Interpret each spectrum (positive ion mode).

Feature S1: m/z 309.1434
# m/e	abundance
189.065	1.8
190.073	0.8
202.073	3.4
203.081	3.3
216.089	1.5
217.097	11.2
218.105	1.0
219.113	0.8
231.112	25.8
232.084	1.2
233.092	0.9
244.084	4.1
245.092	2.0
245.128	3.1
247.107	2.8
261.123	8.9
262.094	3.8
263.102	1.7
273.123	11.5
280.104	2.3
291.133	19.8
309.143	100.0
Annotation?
C15H21N2O5+; most likely C15H20N2O5 as [M+H]+. No structure assigned. Confidence 0.92. Retention 1.1 min.
Assigned peaks: 309.143 C15H21N2O5+ (precursor) | 291.133 C15H19N2O4+ loss of H2O | 273.123 C15H17N2O3+ loss of 2 H2O | 263.102 C13H15N2O4+ loss of C2H6O | 262.094 C13H14N2O4+• | 261.123 C14H17N2O3+ loss of CH4O2 | 247.107 C13H15N2O3+ loss of C2H6O2 | 245.128 C14H17N2O2+ loss of CH2O2 + H2O | 245.092 C13H13N2O3+ loss of C2H8O2 | 244.084 C13H12N2O3+• | 231.112 C13H15N2O2+ loss of C2H6O3 | 217.097 C12H13N2O2+ loss of C3H8O3 | 203.081 C11H11N2O2+ loss of C4H10O3 | 202.073 C11H10N2O2+• | 189.065 C10H9N2O2+ loss of C5H12O3

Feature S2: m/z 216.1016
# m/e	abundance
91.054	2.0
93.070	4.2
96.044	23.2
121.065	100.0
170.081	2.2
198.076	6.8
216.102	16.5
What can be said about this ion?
C13H14NO2+; most likely C13H13NO2 as [M+H]+. No structure assigned. Class: Pyridines and derivatives. Confidence 0.78. Retention 0.7 min.
Assigned peaks: 216.102 C13H14NO2+ (precursor) | 121.065 C8H9O+ loss of C5H5NO | 96.044 C5H6NO+ loss of C8H8O | 93.070 C7H9+ loss of C6H5NO2
Chance of each structure for C13H14NO2 [M]+: Oc1ccc(CC[n+]2cccc(O)c2)cc1 (in silico) 0.19 | something else 0.81

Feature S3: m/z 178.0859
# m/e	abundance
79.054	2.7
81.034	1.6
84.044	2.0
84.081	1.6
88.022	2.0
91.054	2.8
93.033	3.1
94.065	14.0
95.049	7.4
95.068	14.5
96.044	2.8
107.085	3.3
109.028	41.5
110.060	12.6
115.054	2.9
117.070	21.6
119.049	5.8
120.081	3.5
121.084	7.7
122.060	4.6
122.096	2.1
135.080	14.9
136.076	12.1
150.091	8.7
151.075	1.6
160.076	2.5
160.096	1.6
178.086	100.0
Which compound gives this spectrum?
Ion formula C10H12NO2+; adduct and structure open. Confidence 0.93. Retention 1.6 min.
Assigned peaks: 178.086 C10H12NO2+ (precursor) | 160.076 C10H10NO+ loss of H2O | 150.091 C9H12NO+ loss of CO | 136.076 C8H10NO+ loss of C2H2O | 135.080 C9H11O+ loss of HNCO | 122.096 C8H12N+ loss of C2O2 | 122.060 C7H8NO+ loss of C3H4O | 120.081 C8H10N+ loss of C2H2O2 | 119.049 C8H7O+ loss of C2H5NO | 117.070 C9H9+ loss of CH3NO2 | 115.054 C9H7+ loss of CH5NO2 | 110.060 C6H8NO+ loss of C4H4O | 109.028 C6H5O2+ loss of C4H7N | 107.085 C8H11+ loss of C2HNO2 | 96.044 C5H6NO+ loss of C5H6O | 95.049 C6H7O+ loss of C4H5NO | 94.065 C6H8N+ loss of C4H4O2 | 93.033 C6H5O+ loss of C4H7NO | 91.054 C7H7+ loss of C3H5NO2 | 84.044 C4H6NO+ loss of C6H6O | 79.054 C6H7+ loss of C4H5NO2

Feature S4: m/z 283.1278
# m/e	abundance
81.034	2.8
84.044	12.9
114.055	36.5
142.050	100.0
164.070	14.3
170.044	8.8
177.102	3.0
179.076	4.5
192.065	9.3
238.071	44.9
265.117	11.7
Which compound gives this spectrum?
Formula C13H18N2O5 ([M+H]+), rings plus double bonds: 6. No structure assigned. Retention 0.7 min.
Assigned peaks: 238.071 C11H12NO5+ loss of C2H7N | 192.065 C10H10NO3+ loss of C3H9NO2 | 170.044 C7H8NO4+ loss of C6H11NO | 164.070 C9H10NO2+ loss of C4H9NO3 | 142.050 C6H8NO3+ loss of C7H11NO2 | 114.055 C5H8NO2+ loss of C8H11NO3 | 84.044 C4H6NO+ loss of C9H13NO4

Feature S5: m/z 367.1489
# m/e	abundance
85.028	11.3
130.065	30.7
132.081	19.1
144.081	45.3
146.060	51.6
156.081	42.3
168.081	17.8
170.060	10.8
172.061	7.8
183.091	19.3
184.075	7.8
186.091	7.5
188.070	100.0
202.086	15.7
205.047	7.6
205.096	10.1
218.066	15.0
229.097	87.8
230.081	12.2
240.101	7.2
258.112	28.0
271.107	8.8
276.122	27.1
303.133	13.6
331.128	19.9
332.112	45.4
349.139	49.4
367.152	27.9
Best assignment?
[M+H]+ of C17H22N2O7. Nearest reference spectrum 1-beta-D-Glucopyranosyl-L-tryptophan, NC(Cc1cn(C2OC(CO)C(O)C(O)C2O)c2ccccc12)C(=O)O; the fit is partial, so an isomer is as likely. Retention 0.7 min.
Assigned peaks: 367.152 C17H23N2O7+ (precursor) | 332.112 C17H18NO6+ loss of H2O + NH3 | 303.133 C16H19N2O4+ loss of CH2O2 + H2O | 276.122 C15H18NO4+ loss of C2H5NO3 | 258.112 C15H16NO3+ loss of C2H7NO4 | 240.101 C15H14NO2+ loss of C2H9NO5 | 230.081 C13H12NO3+ loss of C4H11NO4 | 229.097 C13H13N2O2+ loss of C4H10O5 | 218.066 C8H12NO6+ loss of C9H11NO | 202.086 C12H12NO2+ loss of C5H11NO5 | 188.070 C11H10NO2+ loss of C6H13NO5 | 186.091 C12H12NO+ loss of C5H11NO6 | 184.075 C12H10NO+ loss of C5H13NO6 | 183.091 C12H11N2+ loss of C5H12O7 | 172.061 C7H10NO4+ loss of C10H13NO3 | 170.060 C11H8NO+ loss of C6H15NO6 | 168.081 C12H10N+ loss of C5H13NO7 | 156.081 C11H10N+ | 146.060 C9H8NO+ | 144.081 C10H10N+ | 132.081 C9H10N+ | 130.065 C9H8N+ | 85.028 C4H5O2+

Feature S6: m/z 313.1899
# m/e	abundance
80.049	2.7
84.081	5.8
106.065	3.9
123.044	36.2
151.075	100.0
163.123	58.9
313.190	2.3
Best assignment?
Ion formula C19H25N2O2+; adduct and structure open. Confidence 0.91. Retention 1.4 min.
Assigned peaks: 313.190 C19H25N2O2+ (precursor) | 163.123 C10H15N2+ loss of C9H10O2 | 151.075 C9H11O2+ loss of C10H14N2 | 123.044 C7H7O2+ loss of C12H18N2 | 84.081 C5H10N+

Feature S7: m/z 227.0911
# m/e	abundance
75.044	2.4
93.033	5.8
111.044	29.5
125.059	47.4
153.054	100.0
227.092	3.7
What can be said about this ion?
C11H15O5+; most likely C11H14O5 as [M+H]+. No structure assigned. Confidence 0.99. Retention 1.5 min.
Assigned peaks: 227.092 C11H15O5+ (precursor) | 153.054 C8H9O3+ loss of C3H6O2 | 125.059 C7H9O2+ loss of C4H6O3 | 111.044 C6H7O2+ loss of C5H8O3 | 93.033 C6H5O+ loss of C5H10O4
Chance of each structure for C11H14O5 [M+H]+: 2-(4-hydroxy-3-methoxyphenyl)-1,3-dioxan-5-ol, COc1cc(C2OCC(O)CO2)ccc1O 0.13 | something else 0.87

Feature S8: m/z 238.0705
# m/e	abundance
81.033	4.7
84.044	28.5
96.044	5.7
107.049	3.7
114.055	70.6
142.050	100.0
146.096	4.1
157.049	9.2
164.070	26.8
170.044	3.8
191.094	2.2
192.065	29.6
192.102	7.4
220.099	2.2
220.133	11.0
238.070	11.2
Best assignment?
Ion formula C11H12NO5+; adduct and structure open. Confidence 1.00. Co-elutes with S4, which gives this ion as a fragment: possibly formed in the source. Retention 0.7 min.
Assigned peaks: 238.070 C11H12NO5+ (precursor) | 192.065 C10H10NO3+ loss of CH2O2 | 164.070 C9H10NO2+ loss of C2H2O3 | 157.049 C7H9O4+ loss of C4H3NO | 142.050 C6H8NO3+ loss of C5H4O2 | 114.055 C5H8NO2+ loss of C6H4O3 | 96.044 C5H6NO+ loss of C6H6O4 | 84.044 C4H6NO+ loss of C7H6O4 | 81.033 C5H5O+ loss of C6H7NO4

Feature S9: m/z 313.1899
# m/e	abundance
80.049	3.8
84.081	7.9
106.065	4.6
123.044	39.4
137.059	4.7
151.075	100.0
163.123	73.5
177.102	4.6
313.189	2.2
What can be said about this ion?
Ion formula C19H25N2O2+; adduct and structure open. Confidence 0.91. Retention 0.7 min.
Assigned peaks: 313.189 C19H25N2O2+ (precursor) | 177.102 C10H13N2O+ loss of C9H12O | 163.123 C10H15N2+ loss of C9H10O2 | 151.075 C9H11O2+ loss of C10H14N2 | 137.059 C8H9O2+ loss of C11H16N2 | 123.044 C7H7O2+ loss of C12H18N2 | 106.065 C7H8N+ | 84.081 C5H10N+

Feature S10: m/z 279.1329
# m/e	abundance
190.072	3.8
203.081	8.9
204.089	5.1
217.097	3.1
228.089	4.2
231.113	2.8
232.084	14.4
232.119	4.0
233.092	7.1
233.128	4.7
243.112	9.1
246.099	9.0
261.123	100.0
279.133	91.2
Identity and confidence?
C14H19N2O4+; most likely C14H18N2O4 as [M+H]+. No structure assigned. Confidence 0.85. Retention 1.1 min.
Assigned peaks: 279.133 C14H19N2O4+ (precursor) | 261.123 C14H17N2O3+ loss of H2O | 243.112 C14H15N2O2+ loss of 2 H2O | 233.128 C13H17N2O2+ loss of CH2O2 | 233.092 C12H13N2O3+ loss of C2H6O | 232.084 C12H12N2O3+• | 203.081 C11H11N2O2+ loss of C3H8O2

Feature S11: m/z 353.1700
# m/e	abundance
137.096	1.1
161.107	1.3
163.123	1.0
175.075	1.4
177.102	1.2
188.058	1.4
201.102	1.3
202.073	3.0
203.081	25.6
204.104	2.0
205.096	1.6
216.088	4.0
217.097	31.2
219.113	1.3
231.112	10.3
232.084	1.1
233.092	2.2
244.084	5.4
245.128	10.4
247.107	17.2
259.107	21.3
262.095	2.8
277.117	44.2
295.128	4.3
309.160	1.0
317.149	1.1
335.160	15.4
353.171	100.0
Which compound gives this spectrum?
Ion formula probably C17H25N2O6+. Confidence 0.70. Retention 1.5 min.
Assigned peaks: 353.171 C17H25N2O6+ (precursor) | 335.160 C17H23N2O5+ loss of H2O | 295.128 C14H19N2O5+ loss of C3H6O | 277.117 C14H17N2O4+ loss of C3H8O2 | 259.107 C14H15N2O3+ loss of C3H10O3 | 247.107 C13H15N2O3+ loss of C4H10O3 | 245.128 C14H17N2O2+ loss of C3H8O4 | 233.092 C12H13N2O3+ loss of C5H12O3 | 231.112 C13H15N2O2+ loss of C4H10O4 | 217.097 C12H13N2O2+ loss of C5H12O4 | 203.081 C11H11N2O2+ loss of C6H14O4

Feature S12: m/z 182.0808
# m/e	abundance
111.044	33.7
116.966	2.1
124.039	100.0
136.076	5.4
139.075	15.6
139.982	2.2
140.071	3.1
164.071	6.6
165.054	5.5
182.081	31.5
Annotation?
C9H12NO3+; most likely C9H11NO3 as [M+H]+. No structure assigned. Class: Pyridines and derivatives. Confidence 0.97. Retention 1.4 min.
Assigned peaks: 182.081 C9H12NO3+ (precursor) | 165.054 C9H9O3+ loss of NH3 | 164.071 C9H10NO2+ loss of H2O | 139.075 C8H11O2+ loss of HNCO | 136.076 C8H10NO+ loss of CH2O2 | 124.039 C6H6NO2+ loss of C3H6O | 111.044 C6H7O2+ loss of C3H5NO

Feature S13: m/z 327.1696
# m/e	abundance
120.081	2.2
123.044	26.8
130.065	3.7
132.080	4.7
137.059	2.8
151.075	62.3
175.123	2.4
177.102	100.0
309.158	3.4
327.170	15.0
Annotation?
C19H23N2O3+; most likely C19H22N2O3 as [M+H]+. No structure assigned. Confidence 0.87. Retention 1.6 min.
Assigned peaks: 327.170 C19H23N2O3+ (precursor) | 177.102 C10H13N2O+ loss of C9H10O2 | 151.075 C9H11O2+ loss of C10H12N2O | 132.080 C9H10N+ loss of C10H13NO3 | 123.044 C7H7O2+

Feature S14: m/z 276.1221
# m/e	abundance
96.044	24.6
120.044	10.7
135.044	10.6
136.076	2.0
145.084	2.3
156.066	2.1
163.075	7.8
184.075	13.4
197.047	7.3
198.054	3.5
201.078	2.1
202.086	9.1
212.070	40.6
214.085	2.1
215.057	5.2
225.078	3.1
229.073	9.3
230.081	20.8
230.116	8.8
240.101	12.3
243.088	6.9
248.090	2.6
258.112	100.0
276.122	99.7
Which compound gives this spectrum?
C15H18NO4+; most likely C15H17NO4 as [M+H]+. No structure assigned. Confidence 0.91. Retention 1.6 min.
Assigned peaks: 276.122 C15H18NO4+ (precursor) | 258.112 C15H16NO3+ loss of H2O | 240.101 C15H14NO2+ loss of 2 H2O | 230.116 C14H16NO2+ loss of CH2O2 | 230.081 C13H12NO3+ loss of C2H6O | 212.070 C13H10NO2+ loss of C2H8O2 | 202.086 C12H12NO2+ loss of C3H6O2 | 184.075 C12H10NO+ loss of C3H8O3 | 163.075 C10H11O2+ loss of C5H7NO2 | 135.044 C8H7O2+ loss of C7H11NO2 | 120.044 C7H6NO+ loss of C8H12O3 | 96.044 C5H6NO+ loss of C10H12O3

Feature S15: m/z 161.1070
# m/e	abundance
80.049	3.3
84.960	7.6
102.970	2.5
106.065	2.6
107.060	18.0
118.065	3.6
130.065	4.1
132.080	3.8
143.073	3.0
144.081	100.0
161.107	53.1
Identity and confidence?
Putatively Anatabine (C10H12N2, [M+H]+): C1=CCC(c2cccnc2)NC1. Compound class: Organic nitrogen compounds > Organonitrogen compounds. Retention 1.3 min.
Assigned peaks: 161.107 C10H13N2+ (precursor) | 144.081 C10H10N+ loss of NH3 | 132.080 C9H10N+ loss of CH3N | 118.065 C8H8N+ loss of C2H5N | 107.060 C6H7N2+ loss of C4H6

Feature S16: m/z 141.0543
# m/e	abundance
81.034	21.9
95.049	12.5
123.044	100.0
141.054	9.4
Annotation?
C7H9O3+; most likely C7H8O3 as [M+H]+. No structure assigned. Confidence 0.92. Retention 0.8 min.
Assigned peaks: 141.054 C7H9O3+ (precursor) | 123.044 C7H7O2+ loss of H2O | 95.049 C6H7O+ loss of CH2O2 | 81.034 C5H5O+ loss of C2H4O2
Chance of each structure for C7H8O3 [M+H]+: 2-(2-oxopropyl)-2H-furan-5-one, CC(=O)CC1C=CC(=O)O1 0.07 | 4-(2-oxopropyl)-2H-furan-5-one, CC(=O)CC1=CCOC1=O 0.05 | 1-acetyl-3-oxabicyclo[3.1.0]hexan-2-one, CC(=O)C12CC1COC2=O 0.04 | 5-acetyl-5-methylfuran-2-one, CC(=O)C1(C)C=CC(=O)O1 0.03 | 4-acetyl-2,3-dihydropyran-6-one, CC(=O)C1=CC(=O)OCC1 0.03 | something else 0.78

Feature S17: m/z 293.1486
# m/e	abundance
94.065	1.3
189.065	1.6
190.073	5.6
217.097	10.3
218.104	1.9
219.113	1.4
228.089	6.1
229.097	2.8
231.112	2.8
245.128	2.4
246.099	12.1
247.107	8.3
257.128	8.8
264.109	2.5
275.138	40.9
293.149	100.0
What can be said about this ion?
C15H21N2O4+; most likely C15H20N2O4 as [M+H]+. No structure assigned. Confidence 0.97. Retention 1.7 min.
Assigned peaks: 293.149 C15H21N2O4+ (precursor) | 275.138 C15H19N2O3+ loss of H2O | 257.128 C15H17N2O2+ loss of 2 H2O | 247.107 C13H15N2O3+ loss of C2H6O | 246.099 C13H14N2O3+• | 245.128 C14H17N2O2+ loss of CH4O2 | 231.112 C13H15N2O2+ loss of C2H6O2 | 229.097 C13H13N2O2+ loss of C2H8O2 | 228.089 C13H12N2O2+• | 217.097 C12H13N2O2+ loss of C3H8O2 | 190.073 C10H10N2O2+•

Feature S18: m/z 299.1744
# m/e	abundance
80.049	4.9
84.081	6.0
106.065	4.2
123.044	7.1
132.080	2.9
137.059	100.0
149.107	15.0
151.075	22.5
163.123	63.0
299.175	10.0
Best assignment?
Ion formula C18H23N2O2+; adduct and structure open. Class: Phenols. Confidence 0.92. Retention 0.9 min.
Assigned peaks: 299.175 C18H23N2O2+ (precursor) | 163.123 C10H15N2+ loss of C8H8O2 | 151.075 C9H11O2+ loss of C9H12N2 | 149.107 C9H13N2+ loss of C9H10O2 | 137.059 C8H9O2+ loss of C10H14N2 | 123.044 C7H7O2+ loss of C11H16N2 | 106.065 C7H8N+ loss of C11H15NO2 | 84.081 C5H10N+ | 80.049 C5H6N+

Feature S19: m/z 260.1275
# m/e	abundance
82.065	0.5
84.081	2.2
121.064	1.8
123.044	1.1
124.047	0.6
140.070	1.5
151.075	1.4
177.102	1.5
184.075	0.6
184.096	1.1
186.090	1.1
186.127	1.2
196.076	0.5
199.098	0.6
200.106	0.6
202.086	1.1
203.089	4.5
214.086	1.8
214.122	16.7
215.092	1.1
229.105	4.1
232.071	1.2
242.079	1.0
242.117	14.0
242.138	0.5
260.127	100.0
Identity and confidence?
Ion formula C15H18NO3+; adduct and structure open. Confidence 1.00. Retention 1.5 min.
Assigned peaks: 260.127 C15H18NO3+ (precursor) | 242.117 C15H16NO2+ loss of H2O | 214.122 C14H16NO+ loss of CH2O2 | 214.086 C13H12NO2+ loss of C2H6O | 202.086 C12H12NO2+ loss of C3H6O | 186.127 C13H16N+ loss of C2H2O3 | 186.090 C12H12NO+ loss of C3H6O2 | 184.096 C9H14NO3+ loss of C6H4 | 151.075 C9H11O2+ loss of C6H7NO | 140.070 C7H10NO2+ loss of C8H8O | 123.044 C7H7O2+ loss of C8H11NO | 121.064 C8H9O+ loss of C7H9NO2 | 84.081 C5H10N+ loss of C10H8O3

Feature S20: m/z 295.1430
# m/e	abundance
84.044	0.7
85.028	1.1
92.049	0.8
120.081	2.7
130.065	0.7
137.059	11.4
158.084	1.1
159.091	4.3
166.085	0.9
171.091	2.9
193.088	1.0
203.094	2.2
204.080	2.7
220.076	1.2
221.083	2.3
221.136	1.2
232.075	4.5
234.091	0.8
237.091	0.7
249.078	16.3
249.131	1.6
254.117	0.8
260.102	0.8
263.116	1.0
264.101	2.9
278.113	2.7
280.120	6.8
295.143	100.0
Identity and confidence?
C18H19N2O2+; most likely C18H18N2O2 as [M+H]+. No structure assigned. Confidence 0.77. Retention 1.4 min.
Assigned peaks: 295.143 C18H19N2O2+ (precursor) | 280.120 C17H16N2O2+• | 264.101 C17H14NO2+ loss of CH5N | 263.116 C17H15N2O+ loss of CH4O | 254.117 C16H16NO2+ loss of C2H3N | 249.078 C16H11NO2+• | 237.091 C16H13O2+ loss of C2H6N2 | 234.091 C16H12NO+ loss of C2H7NO | 232.075 C16H10NO+ loss of C2H9NO | 221.083 C15H11NO+• | 220.076 C15H10NO+ loss of C3H9NO | 204.080 C15H10N+ loss of C3H9NO2 | 203.094 C12H13NO2+• | 171.091 C11H11N2+ loss of C7H8O2 | 166.085 C9H12NO2+ loss of C9H7N | 159.091 C10H11N2+ loss of C8H8O2 | 137.059 C8H9O2+ loss of C10H10N2 | 130.065 C9H8N+ loss of C9H11NO2 | 120.081 C8H10N+ loss of C10H9NO2 | 92.049 C6H6N+ | 85.028 C4H5O2+ | 84.044 C4H6NO+

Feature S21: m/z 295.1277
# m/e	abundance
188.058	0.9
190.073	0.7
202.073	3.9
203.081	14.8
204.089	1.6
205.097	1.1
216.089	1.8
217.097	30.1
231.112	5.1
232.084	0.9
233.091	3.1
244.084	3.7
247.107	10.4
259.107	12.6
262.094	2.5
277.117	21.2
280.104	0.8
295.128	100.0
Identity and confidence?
C14H19N2O5+; most likely C14H18N2O5 as [M+H]+. No structure assigned. Confidence 0.85. Retention 0.6 min.
Assigned peaks: 295.128 C14H19N2O5+ (precursor) | 277.117 C14H17N2O4+ loss of H2O | 259.107 C14H15N2O3+ loss of 2 H2O | 247.107 C13H15N2O3+ loss of CH4O2 | 244.084 C13H12N2O3+• | 233.091 C12H13N2O3+ loss of C2H6O2 | 231.112 C13H15N2O2+ loss of CH2O2 + H2O | 217.097 C12H13N2O2+ loss of C2H6O3 | 203.081 C11H11N2O2+ loss of C3H8O3 | 202.073 C11H10N2O2+•

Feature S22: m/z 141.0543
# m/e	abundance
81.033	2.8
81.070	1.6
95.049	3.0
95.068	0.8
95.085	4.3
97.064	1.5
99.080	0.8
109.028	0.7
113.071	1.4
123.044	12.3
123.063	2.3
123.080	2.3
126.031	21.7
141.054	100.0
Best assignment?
C7H9O3+; most likely C7H8O3 as [M+H]+. No structure assigned. Confidence 0.96. Retention 1.1 min.
Assigned peaks: 141.054 C7H9O3+ (precursor) | 126.031 C6H6O3+• | 123.044 C7H7O2+ loss of H2O | 97.064 C6H9O+ loss of CO2 | 95.049 C6H7O+ loss of CH2O2 | 81.033 C5H5O+ loss of C2H4O2
Chance of each structure for C7H8O3 [M+H]+: Ethyl maltol, CCc1occc(=O)c1O 0.37 | 3-ethyl-5-hydroxypyran-4-one, CCc1cocc(O)c1=O 0.09 | 2,6-dihydroxy-4-methylcyclohexa-2,5-dien-1-one, CC1C=C(O)C(=O)C(O)=C1 0.05 | 3-Methoxycatechol, COc1cccc(O)c1O 0.04 | something else 0.45

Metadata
MS platform: Q Exactive
Study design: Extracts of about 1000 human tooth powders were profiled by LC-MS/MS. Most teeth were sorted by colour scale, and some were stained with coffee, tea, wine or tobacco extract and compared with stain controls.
Run type: standard
Material: tobacco stain extract
Extract: methanol-water (1:1)
Method: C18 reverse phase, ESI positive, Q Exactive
Project: phase2 1000 teeth
